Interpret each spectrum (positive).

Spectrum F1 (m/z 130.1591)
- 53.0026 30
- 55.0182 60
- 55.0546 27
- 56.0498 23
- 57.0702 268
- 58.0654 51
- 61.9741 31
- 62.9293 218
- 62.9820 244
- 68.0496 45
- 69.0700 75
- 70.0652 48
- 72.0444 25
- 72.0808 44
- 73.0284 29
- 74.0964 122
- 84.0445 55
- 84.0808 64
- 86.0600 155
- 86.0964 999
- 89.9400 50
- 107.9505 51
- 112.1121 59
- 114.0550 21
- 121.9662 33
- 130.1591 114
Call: The ion is C8H20N+. It comes off at 8.4 min.
Peak assignments: 130.1591 = C8H20N+ (precursor) | 86.0964 = C5H12N+ | 74.0964 = C4H12N+ | 72.0808 = C4H10N+ | 69.0700 = C5H9+ | 58.0654 = C3H8N+ | 57.0702 = C4H9+

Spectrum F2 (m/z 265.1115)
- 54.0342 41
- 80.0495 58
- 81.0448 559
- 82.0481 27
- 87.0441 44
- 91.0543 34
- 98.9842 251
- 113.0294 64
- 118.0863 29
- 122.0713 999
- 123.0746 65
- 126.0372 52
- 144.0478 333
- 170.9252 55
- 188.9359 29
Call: Level 2: Thiamine | C12H17N4OS | [M]+ | Cc1ncc(C[n+]2csc(CCO)c2C)c(=N)[nH]1. Class: Diazines. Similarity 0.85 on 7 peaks. It comes off at 8.4 min.
Peak assignments: 144.0478 = C6H10NOS+ | 126.0372 = C6H8NS+ | 122.0713 = C6H8N3+ | 81.0448 = C4H5N2+ | 80.0495 = C5H6N+ | 54.0342 = C3H4N+

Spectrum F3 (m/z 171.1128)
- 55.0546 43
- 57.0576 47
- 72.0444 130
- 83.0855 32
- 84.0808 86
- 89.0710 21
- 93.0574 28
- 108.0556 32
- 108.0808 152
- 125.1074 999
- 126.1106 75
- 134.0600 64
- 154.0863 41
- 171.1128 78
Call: Likely formula C8H14N2O2 ([M+H]+, ion C8H15N2O2+). Class: Carboxylic acids and derivatives. It comes off at 8.3 min.
Peak assignments: 171.1128 = C8H15N2O2+ (precursor) | 154.0863 = C8H12NO2+ | 125.1074 = C7H13N2+ | 108.0808 = C7H10N+ | 84.0808 = C5H10N+ | 72.0444 = C3H6NO+ | 55.0546 = C4H7+

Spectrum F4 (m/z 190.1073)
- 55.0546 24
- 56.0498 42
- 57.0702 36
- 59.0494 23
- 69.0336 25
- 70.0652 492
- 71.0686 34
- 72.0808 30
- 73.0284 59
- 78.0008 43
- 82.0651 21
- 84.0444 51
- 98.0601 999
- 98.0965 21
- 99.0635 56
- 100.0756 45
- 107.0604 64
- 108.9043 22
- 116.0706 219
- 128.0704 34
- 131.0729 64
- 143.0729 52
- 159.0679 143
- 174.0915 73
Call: The ion is C8H16NO4+. Class: Carboxylic acids and derivatives. It comes off at 8.4 min.
Peak assignments: 116.0706 = C5H10NO2+ | 100.0756 = C5H10NO+ | 98.0601 = C5H8NO+ | 84.0444 = C4H6NO+ | 73.0284 = C3H5O2+ | 70.0652 = C4H8N+ | 56.0498 = C3H6N+

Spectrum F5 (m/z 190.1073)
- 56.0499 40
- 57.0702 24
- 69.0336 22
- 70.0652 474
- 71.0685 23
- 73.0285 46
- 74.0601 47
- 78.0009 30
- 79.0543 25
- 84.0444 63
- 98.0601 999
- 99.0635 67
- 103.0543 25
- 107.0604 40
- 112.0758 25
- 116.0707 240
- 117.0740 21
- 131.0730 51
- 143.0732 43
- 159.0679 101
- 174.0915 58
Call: The ion is C8H16NO4+. Class: Carboxylic acids and derivatives. It comes off at 8.2 min.
Peak assignments: 116.0707 = C5H10NO2+ | 98.0601 = C5H8NO+ | 84.0444 = C4H6NO+ | 74.0601 = C3H8NO+ | 73.0285 = C3H5O2+ | 70.0652 = C4H8N+ | 56.0499 = C3H6N+

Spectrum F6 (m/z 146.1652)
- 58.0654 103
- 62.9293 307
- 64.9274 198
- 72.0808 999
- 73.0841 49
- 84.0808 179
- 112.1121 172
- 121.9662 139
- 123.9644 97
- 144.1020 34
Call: spermidine, C7H19N3, [M+H]+, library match (level 2). SMILES NCCCCNCCCN. Compound class: Organonitrogen compounds. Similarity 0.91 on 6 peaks. It comes off at 8.5 min.
Peak assignments: 72.0808 = C4H10N+ | 58.0654 = C3H8N+

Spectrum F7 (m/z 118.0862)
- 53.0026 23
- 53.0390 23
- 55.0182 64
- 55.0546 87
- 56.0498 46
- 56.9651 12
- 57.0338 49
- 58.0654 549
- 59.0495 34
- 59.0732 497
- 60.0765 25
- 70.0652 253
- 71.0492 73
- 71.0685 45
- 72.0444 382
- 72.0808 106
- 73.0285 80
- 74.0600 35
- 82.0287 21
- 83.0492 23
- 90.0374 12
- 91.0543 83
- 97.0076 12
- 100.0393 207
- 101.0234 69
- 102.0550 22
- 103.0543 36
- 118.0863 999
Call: The ion is C5H12NO2+. It comes off at 8.4 min.
Peak assignments: 118.0863 = C5H12NO2+ (precursor) | 83.0492 = C5H7O+ | 73.0285 = C3H5O2+ | 71.0492 = C4H7O+ | 59.0495 = C3H7O+ | 57.0338 = C3H5O+ | 55.0546 = C4H7+ | 55.0182 = C3H3O+ | 53.0390 = C4H5+ | 53.0026 = C3HO+

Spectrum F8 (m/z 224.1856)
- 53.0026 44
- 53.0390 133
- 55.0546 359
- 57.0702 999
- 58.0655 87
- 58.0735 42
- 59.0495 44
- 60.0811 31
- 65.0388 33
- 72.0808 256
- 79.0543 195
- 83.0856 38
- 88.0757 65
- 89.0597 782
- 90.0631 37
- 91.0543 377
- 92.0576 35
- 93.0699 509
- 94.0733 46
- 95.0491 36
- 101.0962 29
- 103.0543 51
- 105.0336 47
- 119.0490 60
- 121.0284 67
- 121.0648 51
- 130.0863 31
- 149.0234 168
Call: The ion is C10H26NO4+. Class: Organooxygen compounds. It comes off at 8.4 min.
Peak assignments: 93.0699 = C7H9+ | 91.0543 = C7H7+ | 89.0597 = C4H9O2+ | 79.0543 = C6H7+ | 59.0495 = C3H7O+ | 57.0702 = C4H9+ | 55.0546 = C4H7+ | 53.0390 = C4H5+ | 53.0026 = C3HO+

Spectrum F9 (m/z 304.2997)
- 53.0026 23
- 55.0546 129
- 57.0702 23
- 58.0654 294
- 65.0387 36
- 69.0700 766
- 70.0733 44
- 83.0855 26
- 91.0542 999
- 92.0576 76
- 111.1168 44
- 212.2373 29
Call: Likely formula C21H38N ([M]+, ion C21H38N+). Class: Benzene and substituted derivatives. It comes off at 8.2 min.
Peak assignments: 111.1168 = C8H15+ | 91.0542 = C7H7+ | 69.0700 = C5H9+ | 58.0654 = C3H8N+ | 55.0546 = C4H7+
Possible structures for C21H38N [M]+ (probability): Benzododecinium, CCCCCCCCCCCC[N+](C)(C)Cc1ccccc1 0.24 | not listed 0.76

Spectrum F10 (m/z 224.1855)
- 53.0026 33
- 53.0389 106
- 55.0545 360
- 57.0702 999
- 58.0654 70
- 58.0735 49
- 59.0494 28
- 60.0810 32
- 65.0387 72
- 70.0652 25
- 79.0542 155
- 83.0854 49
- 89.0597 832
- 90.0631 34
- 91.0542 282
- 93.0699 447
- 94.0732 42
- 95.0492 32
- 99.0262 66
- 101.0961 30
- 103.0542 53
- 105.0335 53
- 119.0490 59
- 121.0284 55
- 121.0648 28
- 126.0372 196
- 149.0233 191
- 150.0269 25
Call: Best structure, with high confidence: Triethylene glycol monobutyl ether, CCCCOCCOCCOCCO (C10H22O4, [M+NH4]+). Class: Organooxygen compounds. It comes off at 8.2 min.
Peak assignments: 93.0699 = C7H9+ | 91.0542 = C7H7+ | 89.0597 = C4H9O2+ | 83.0854 = C6H11+ | 79.0542 = C6H7+ | 65.0387 = C5H5+ | 57.0702 = C4H9+ | 55.0545 = C4H7+ | 53.0389 = C4H5+
Possible structures for C10H22O4 [M+NH4]+ (probability): Triethylene glycol monobutyl ether, CCCCOCCOCCOCCO 0.96 | not listed 0.04

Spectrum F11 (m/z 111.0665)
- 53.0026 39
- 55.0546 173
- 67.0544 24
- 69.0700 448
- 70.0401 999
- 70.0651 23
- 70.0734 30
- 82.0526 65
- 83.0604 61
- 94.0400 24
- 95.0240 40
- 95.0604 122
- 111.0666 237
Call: The ion is C4H7N4+. It comes off at 8.3 min.

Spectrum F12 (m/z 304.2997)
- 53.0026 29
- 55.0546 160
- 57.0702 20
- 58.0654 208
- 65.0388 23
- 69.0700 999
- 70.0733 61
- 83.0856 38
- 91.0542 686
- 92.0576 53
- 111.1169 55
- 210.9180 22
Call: The ion is C21H38N+. Class: Benzene and substituted derivatives. It comes off at 8.4 min.
Peak assignments: 111.1169 = C8H15+ | 91.0542 = C7H7+ | 69.0700 = C5H9+ | 58.0654 = C3H8N+ | 55.0546 = C4H7+

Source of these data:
Organism or sample type: Escherichia coli
Acquired on: Exactive (Thermo Scientific)
Title: MetaboLights MTBLS464 - GNPS Untargeted Metabolomics To Ascertain Antibiotic Modes of Action
Tags: Escherichia coli
Accession: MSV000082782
